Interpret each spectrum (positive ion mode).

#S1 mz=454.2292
TOP (above 70% of base peak): 230.0784 [C11H10N4O2+•],229.1541 [C11H21N2O3+]
HIGH (30-70%): 343.1592,199.1783,132.1009 [C6H14NO2+]
MID (10-30%): 390.1992,370.1330 [C15H21FN5O3S+ loss of C6H12],344.1605,326.1452,281.1116 [C14H18FN2OS+],277.1157 [C15H18FN2S+],242.1178,233.1641,231.0720,227.1783 [C17H23+],213.0505,202.0807 [C8H13FN3S+],197.1275 [C10H17N2O2+],184.0712,173.1275 [C8H17N2O2+],157.1052 [C9H17S+],157.0618,146.1215,136.0776,133.1011,120.0840 [C5H14NS+],113.0708 [C5H9N2O+],86.0942
Which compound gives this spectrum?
C21H33FN5O3S+ fits the precursor and fragments; [M+H]+ of C21H32FN5O3S. Structure not assigned. RT 4.1 min.

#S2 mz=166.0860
TOP (above 70% of base peak): 103.0540 [C8H7+ loss of CH5NO2]
HIGH (30-70%): 120.0809 [C8H10N+ loss of CH2O2]
MID (10-30%): 91.0550 [C7H7+ loss of C2H5NO2]
LOW (below 10%): 121.0850,119.0722,118.0639 [C8H8N+ loss of CH4O2],104.0593,102.0463,93.0706 [C7H9+ loss of C2H3NO2],92.0571,77.0387 [C6H5+ loss of C3H7NO2]
Annotation?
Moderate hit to Phenylalanine, NC(Cc1ccccc1)C(=O)O; C9H11NO2 as [M+H]+. The formula is firmer than the structure. Compound class: Carboxylic acids and derivatives. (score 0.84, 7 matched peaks). RT 0.6 min.

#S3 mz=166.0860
TOP (above 70% of base peak): 103.0541 [C8H7+ loss of CH5NO2]
MID (10-30%): 120.0809 [C8H10N+ phenylalanine immonium],91.0545 [C7H7+ benzyl/tropylium],77.0388 [C6H5+ phenyl]
LOW (below 10%): 121.0824,119.0711,118.0653 [C8H8N+ loss of CH4O2],104.0568,102.0466,93.0699 [C7H9+ (piece *Cc1ccccc1)]
Annotation?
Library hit: Phenylalanine; C9H11NO2; [M+H]+; NC(Cc1ccccc1)C(=O)O. Stereochemistry is not determined. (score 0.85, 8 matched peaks). RT 0.7 min.

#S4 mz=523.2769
TOP (above 70% of base peak): 203.1033 [C8H15N2O4+],185.1638 [C10H21N2O+]
HIGH (30-70%): 293.1118 [C14H17N2O5+],247.1074 [C13H15N2O3+],213.1599 [C11H21N2O2+],182.0832 [C12H10N2+•],136.0760 [C8H10NO+],86.0947
MID (10-30%): 260.1104 [C9H16N4O5+•],253.1662 [C12H21N4O2+],246.1310,245.0966,243.1284 [C6H19N4O6+],231.0998,217.1356,217.0816 [C8H13N2O5+],215.1393 [C10H19N2O3+],214.1622,186.1672,165.0531 [C7H7N3O2+•],157.1348,129.1011 [C6H13N2O+],120.0806 [C8H10N+]
LOW (below 10%): 355.1514 [C16H23N2O7+],265.1167 [C13H17N2O4+],245.0640 [C10H13O7+],185.0539,183.0836
Best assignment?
C25H39N4O8+; most likely C25H38N4O8 as [M+H]+. No structure assigned. RT 3.4 min.

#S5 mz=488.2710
TOP (above 70% of base peak): 201.1230 [C9H17N2O3+]
HIGH (30-70%): 242.1507
MID (10-30%): 243.1331 [C11H19N2O4+],202.1272,197.1288 [C10H17N2O2+],156.1016 [C8H14NO2+],141.1019 [C7H13N2O+],132.1022 [C6H14NO2+],120.0807 [C8H10N+],101.0709 [C4H9N2O+],86.0967 [C5H12N+]
LOW (below 10%): 357.1861,260.1605,244.1410,231.1120 [C13H15N2O2+],229.1178 [C10H17N2O4+],225.1259 [C16H17O+],217.0788,215.1377 [C10H19N2O3+],198.1319,196.1437 [C10H18N3O+],184.0985,143.1173,141.0663,136.0756 [C8H10NO+],102.0549,88.0391 [C3H6NO2+],84.0437 [C4H6NO+]
What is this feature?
C21H38N5O8+; most likely C21H37N5O8 as [M+H]+. No structure assigned. RT 3.6 min.

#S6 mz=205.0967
TOP (above 70% of base peak): 143.0733 [C10H9N+•],118.0656 [C8H8N+ (piece *c1c[nH]c2ccccc12)],115.0538 [C9H7+ loss of C2H6N2O2]
HIGH (30-70%): 146.0598 [C9H8NO+ loss of C2H5NO],144.0784,142.0636,132.0805 [C9H10N+ (piece *Cc1c[nH]c2ccccc12)],130.0652 [C9H8N+ indolylmethyl (quinolinium)],117.0587
MID (10-30%): 131.0678,119.0670,116.0607,91.0533 [C7H7+],89.0377 [C7H5+]
LOW (below 10%): 185.0390,160.0883,159.0865,158.0593,150.0582,141.0570,130.1037,126.0457,124.9939,118.1031,116.0003,105.0723,103.0570,90.0443
Best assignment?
Level 2: Tryptophan | C11H12N2O2 | [M+H]+ | NC(Cc1c[nH]c2ccccc12)C(=O)O. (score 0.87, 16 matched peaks). RT 2.7 min.

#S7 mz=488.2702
TOP (above 70% of base peak): 201.1229 [C9H17N2O3+]
HIGH (30-70%): 242.1496 [C11H20N3O3+]
MID (10-30%): 260.1575,244.1377,243.1318,229.1162,197.1279 [C10H17N2O2+],132.1015 [C6H14NO2+],84.0442 [C4H6NO+]
LOW (below 10%): 357.1747 [C15H25N4O6+],257.1716,240.1421,231.1082 [C8H15N4O4+],230.1327,225.1217,224.1402,217.0796,215.1405,203.1245,196.1411,183.1104,166.0866 [C9H12NO2+],156.1004,141.0645,136.0731,101.0714 [C4H9N2O+],86.0960 [C5H12N+],84.0828
Annotation?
C21H38N5O8+; most likely C21H37N5O8 as [M+H]+. No structure assigned. RT 3.6 min.

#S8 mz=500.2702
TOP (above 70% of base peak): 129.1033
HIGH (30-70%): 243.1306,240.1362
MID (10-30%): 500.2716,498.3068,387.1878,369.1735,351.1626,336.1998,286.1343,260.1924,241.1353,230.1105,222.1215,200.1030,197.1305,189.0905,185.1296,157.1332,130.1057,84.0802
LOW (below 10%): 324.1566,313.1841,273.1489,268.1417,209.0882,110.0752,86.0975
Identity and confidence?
Not annotated. RT 3.0 min.

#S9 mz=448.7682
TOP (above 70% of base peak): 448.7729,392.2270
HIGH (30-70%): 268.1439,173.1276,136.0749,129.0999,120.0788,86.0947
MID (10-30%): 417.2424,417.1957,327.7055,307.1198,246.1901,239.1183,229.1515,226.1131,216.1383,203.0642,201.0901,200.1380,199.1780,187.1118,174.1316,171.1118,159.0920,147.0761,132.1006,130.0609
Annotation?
Unassigned. RT 3.5 min.

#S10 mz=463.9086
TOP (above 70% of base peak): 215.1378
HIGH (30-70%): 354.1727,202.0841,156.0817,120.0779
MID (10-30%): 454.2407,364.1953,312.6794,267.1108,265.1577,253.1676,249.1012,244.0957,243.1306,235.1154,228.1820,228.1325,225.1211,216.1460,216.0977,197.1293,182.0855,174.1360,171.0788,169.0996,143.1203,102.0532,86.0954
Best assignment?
No confident match or formula. RT 3.2 min.

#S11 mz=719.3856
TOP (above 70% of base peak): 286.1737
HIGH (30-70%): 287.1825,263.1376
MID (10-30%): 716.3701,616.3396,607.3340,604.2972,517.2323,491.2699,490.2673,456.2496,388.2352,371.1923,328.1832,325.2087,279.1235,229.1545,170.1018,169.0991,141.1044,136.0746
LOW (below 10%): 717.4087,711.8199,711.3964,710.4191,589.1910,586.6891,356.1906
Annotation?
No confident match or formula. RT 4.1 min.

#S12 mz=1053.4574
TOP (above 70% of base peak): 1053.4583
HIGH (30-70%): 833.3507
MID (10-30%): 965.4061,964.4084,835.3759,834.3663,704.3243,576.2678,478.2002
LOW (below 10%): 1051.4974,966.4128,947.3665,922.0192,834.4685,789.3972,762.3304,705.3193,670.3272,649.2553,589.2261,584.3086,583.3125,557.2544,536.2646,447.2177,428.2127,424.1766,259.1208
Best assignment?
Unassigned. RT 3.9 min.

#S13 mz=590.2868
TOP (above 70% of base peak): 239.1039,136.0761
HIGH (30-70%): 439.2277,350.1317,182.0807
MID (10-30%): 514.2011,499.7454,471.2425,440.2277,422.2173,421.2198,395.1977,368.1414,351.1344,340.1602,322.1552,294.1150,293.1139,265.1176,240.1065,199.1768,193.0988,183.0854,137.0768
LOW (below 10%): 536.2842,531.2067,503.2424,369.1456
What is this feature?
Unassigned. RT 3.6 min.

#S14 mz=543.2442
TOP (above 70% of base peak): 120.0801 [C8H10N+]
HIGH (30-70%): 277.1160 [C14H17N2O4+],249.1237 [C13H17N2O3+],166.0855 [C9H12NO2+]
MID (10-30%): 360.1511 [C15H24N2O8+•],267.1312,251.1020 [C12H15N2O4+],231.0996,229.1494,203.1036 [C11H13N3O+•],199.1788 [C11H23N2O+],173.1261,136.0772,129.1001,121.0812,110.0703 [C5H8N3+],86.1003
LOW (below 10%): 362.1853 [C22H24N3O2+],279.1002 [C18H15O3+],253.0866 [C16H13O3+],250.1250,227.1030 [C10H15N2O4+],215.1358,182.0845,170.1354,159.0898,102.0565,84.0830
Annotation?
C27H35N4O8+; most likely C27H34N4O8 as [M+H]+. No structure assigned. RT 3.7 min.
Candidates for C27H34N4O8 [M+H]+, with the chance of each: CC(O)C(NC(=O)C(CCC(=O)O)NC(=O)C(N)Cc1ccccc1)C(=O)NC(Cc1ccccc1)C(=O)O (in silico) 0.16 | something else 0.84

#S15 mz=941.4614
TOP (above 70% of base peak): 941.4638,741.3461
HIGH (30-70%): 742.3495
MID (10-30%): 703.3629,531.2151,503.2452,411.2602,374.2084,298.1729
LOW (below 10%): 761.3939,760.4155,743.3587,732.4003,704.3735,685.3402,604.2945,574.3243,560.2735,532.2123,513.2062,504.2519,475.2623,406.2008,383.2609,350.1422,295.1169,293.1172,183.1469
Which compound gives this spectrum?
Unassigned. RT 3.8 min.

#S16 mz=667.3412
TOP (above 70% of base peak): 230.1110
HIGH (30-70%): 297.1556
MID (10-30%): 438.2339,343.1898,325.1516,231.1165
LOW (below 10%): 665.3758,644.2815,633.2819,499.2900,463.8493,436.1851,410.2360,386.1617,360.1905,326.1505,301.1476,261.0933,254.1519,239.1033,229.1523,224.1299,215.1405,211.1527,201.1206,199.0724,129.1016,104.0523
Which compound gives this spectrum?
Not annotated. RT 3.3 min.

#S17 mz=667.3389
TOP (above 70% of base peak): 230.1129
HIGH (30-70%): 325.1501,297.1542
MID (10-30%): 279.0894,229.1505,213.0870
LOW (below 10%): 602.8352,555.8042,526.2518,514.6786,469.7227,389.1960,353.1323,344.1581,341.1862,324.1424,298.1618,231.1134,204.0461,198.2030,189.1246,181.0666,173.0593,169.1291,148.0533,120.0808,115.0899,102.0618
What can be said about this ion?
Unassigned. RT 3.3 min.

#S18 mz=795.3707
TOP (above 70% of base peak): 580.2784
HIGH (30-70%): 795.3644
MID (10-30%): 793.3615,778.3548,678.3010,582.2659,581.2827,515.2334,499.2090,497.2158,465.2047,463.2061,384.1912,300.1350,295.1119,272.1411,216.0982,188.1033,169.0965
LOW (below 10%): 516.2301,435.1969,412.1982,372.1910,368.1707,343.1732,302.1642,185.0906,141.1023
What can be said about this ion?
Not annotated. RT 3.6 min.

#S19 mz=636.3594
TOP (above 70% of base peak): 342.2004 [C16H28N3O5+],213.1597 [C11H21N2O2+],185.1648 [C10H21N2O+]
HIGH (30-70%): 295.1621
MID (10-30%): 636.3500,527.2132,477.2700 [C24H37N4O6+],424.1974 [C21H30NO8+],406.1967 [C20H28N3O6+],391.1538,343.2030,316.1293 [C16H18N3O4+],294.1168,293.1123 [C14H17N2O5+],273.1726 [C17H23NO2+•],265.1198 [C16H15N3O+•],247.1076 [C13H15N2O3+],243.1388 [C16H19O2+],233.1667,230.0743,200.1435 [C14H18N+],187.0897,159.0911 [C10H11N2+],136.0736,132.1023 [C6H14NO2+],129.1012 [C6H13N2O+]
LOW (below 10%): 251.1021 [C12H15N2O4+],86.0965 [C5H12N+]
Best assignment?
C31H50N5O9+; most likely C31H49N5O9 as [M+H]+. No structure assigned. RT 3.9 min.

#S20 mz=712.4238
TOP (above 70% of base peak): 486.2542 [C21H36N5O8+]
HIGH (30-70%): 284.1232
MID (10-30%): 487.2578,397.2082,369.2084,155.0820 [C7H11N2O2+]
LOW (below 10%): 710.3931,694.4185,595.3841,510.2888,488.2606,468.2412,415.2144 [C13H31N6O9+],398.2087,371.1867,370.2269,300.1508,287.0878,285.1254,284.1585,268.1644,243.1350,229.1148 [C5H17N4O6+],227.1783 [C17H23+],215.1364,205.1009 [C16H13+],199.1855,84.0460
Annotation?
C33H58N7O10+; most likely C33H57N7O10 as [M+H]+. No structure assigned. RT 3.7 min.

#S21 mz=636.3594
TOP (above 70% of base peak): 213.1590 [C11H21N2O2+],185.1650 [C10H21N2O+]
HIGH (30-70%): 342.2020 [C16H28N3O5+],295.1630,265.1182 [C13H17N2O4+],136.0747 [C8H10NO+]
MID (10-30%): 343.2099,293.1131 [C14H17N2O5+],247.1074 [C13H15N2O3+],243.1294 [C6H19N4O6+],229.1169 [C10H17N2O4+],215.1411,214.1642,186.1656,132.1015 [C6H14NO2+],86.0982
LOW (below 10%): 506.2664 [C29H36N3O5+],505.2665,424.2130,406.1965 [C20H28N3O6+],358.1544 [C10H24N5O9+],314.2049,314.1705 [C14H24N3O5+],296.1682,275.1022 [C14H15N2O4+],266.1157,102.0579,84.0455
Identity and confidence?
C31H50N5O9+; most likely C31H49N5O9 as [M+H]+. No structure assigned. RT 4.0 min.

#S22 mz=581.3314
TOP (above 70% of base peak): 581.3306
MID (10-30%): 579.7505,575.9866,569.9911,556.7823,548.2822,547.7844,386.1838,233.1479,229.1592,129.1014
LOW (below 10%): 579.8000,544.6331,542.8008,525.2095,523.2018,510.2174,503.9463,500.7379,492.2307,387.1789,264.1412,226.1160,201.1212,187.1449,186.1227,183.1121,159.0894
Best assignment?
Unknown. RT 4.1 min.

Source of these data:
Source: Homo sapiens
Mass spectrometer: maXis
Material: sputum
Extract: ethyl acetate and methanol
Clinical group: cystic fibrosis
Method: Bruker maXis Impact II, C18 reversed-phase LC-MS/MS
Project: Longitudinal CF Sputum Samples
Repository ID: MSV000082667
